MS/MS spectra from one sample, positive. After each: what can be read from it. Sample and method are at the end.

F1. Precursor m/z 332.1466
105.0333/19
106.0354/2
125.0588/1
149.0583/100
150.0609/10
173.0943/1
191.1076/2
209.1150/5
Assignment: [M+NH4]+ of C18H18O5: Diethylene glycol dibenzoate, O=C(OCCOCCOC(=O)c1ccccc1)c1ccccc1. Likely class: Benzene and substituted derivatives. (p = 0.97). Retention 260 s.
Peaks:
  105.0333: C7H5O+ benzoyl
  149.0583: C9H9O2+ (*CCOC(=O)c1ccccc1)
Chance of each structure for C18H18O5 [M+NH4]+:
  Diethylene glycol dibenzoate, O=C(OCCOCCOC(=O)c1ccccc1)c1ccccc1: 0.97
  other: 0.03

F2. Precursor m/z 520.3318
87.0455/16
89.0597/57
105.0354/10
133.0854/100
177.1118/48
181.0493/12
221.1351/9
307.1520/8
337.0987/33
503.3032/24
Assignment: Formula C22H46O12, ion [M+NH4]+. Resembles undecaethylene glycol (OCCOCCOCCOCCOCCOCCOCCOCCOCCOCCOCCO) but not peak for peak; possibly an isomer. Compound class: Organooxygen compounds. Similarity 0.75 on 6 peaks. Retention 194 s.
Peaks:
  87.0455: C4H7O2+
  89.0597: C4H9O2+
  133.0854: C6H13O3+
  177.1118: C8H17O4+
  221.1351: C17H17+
  503.3032: C22H47O12+ (loss of NH3)

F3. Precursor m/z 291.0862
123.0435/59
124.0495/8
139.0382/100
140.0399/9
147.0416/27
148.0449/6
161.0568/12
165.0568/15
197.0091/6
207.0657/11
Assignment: epicatechin, C15H14O6, [M+H]+, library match (level 2). SMILES Oc1cc(O)c2c(c1)OC(c1ccc(O)c(O)c1)C(O)C2 Could also be 3`,4,4`,5,7-Pentahydroxyflavan (Oc1cc(O)c2c(c1)OC(c1ccc(O)c(O)c1)CC2O). Class: Flavonoids. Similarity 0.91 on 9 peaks. Retention 94 s.
Peaks:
  123.0435: C7H7O2+ (loss of C8H8O4)
  139.0382: C7H7O3+ (loss of C8H8O3)
  165.0568: C9H9O3+ (loss of C6H6O3)
  207.0657: C11H11O4+ (loss of C4H4O2)

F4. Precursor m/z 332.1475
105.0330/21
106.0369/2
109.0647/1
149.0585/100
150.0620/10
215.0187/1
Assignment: [M+NH4]+ of C18H18O5: Diethylene glycol dibenzoate, O=C(OCCOCCOC(=O)c1ccccc1)c1ccccc1. Likely class: Benzene and substituted derivatives. (p = 0.97). Retention 252 s.
Peaks:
  105.0330: C7H5O+ benzoyl
  149.0585: C9H9O2+ (*CCOC(=O)c1ccccc1)
Chance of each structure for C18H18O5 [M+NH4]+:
  Diethylene glycol dibenzoate, O=C(OCCOCCOC(=O)c1ccccc1)c1ccccc1: 0.97
  other: 0.03

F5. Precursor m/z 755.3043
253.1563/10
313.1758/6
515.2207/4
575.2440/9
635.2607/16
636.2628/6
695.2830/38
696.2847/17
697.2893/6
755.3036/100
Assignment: Formula C41H48O12 ([M+Na]+), rings plus double bonds: 18. No structure assigned. Retention 329 s.
Peaks:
  313.1758: C18H26NaO3+
  575.2440: C35H36NaO6+ (loss of C6H12O6)
  695.2830: C39H44NaO10+ (loss of C2H4O2)
  755.3036: C41H48NaO12+ (precursor)

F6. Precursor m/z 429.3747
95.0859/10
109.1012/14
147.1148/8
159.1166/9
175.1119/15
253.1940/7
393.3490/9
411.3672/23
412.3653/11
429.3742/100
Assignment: The ion is C29H49O2+. (p = 0.97). Retention 562 s.
Peaks:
  95.0859: C7H11+
  109.1012: C8H13+
  159.1166: C12H15+
  175.1119: C12H15O+
  393.3490: C29H45+ (loss of 2 H2O)
  411.3672: C29H47O+ (loss of H2O)
  429.3742: C29H49O2+ (precursor)

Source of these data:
Species: Homo sapiens
Mass spectrometer: maXis
Preparation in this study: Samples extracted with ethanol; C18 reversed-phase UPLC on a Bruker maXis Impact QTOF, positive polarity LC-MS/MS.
Run details: material: skin swab; method: C18 RP-UPLC maXis Impact positive mode; clinical group: healthy late preterm infant
MassIVE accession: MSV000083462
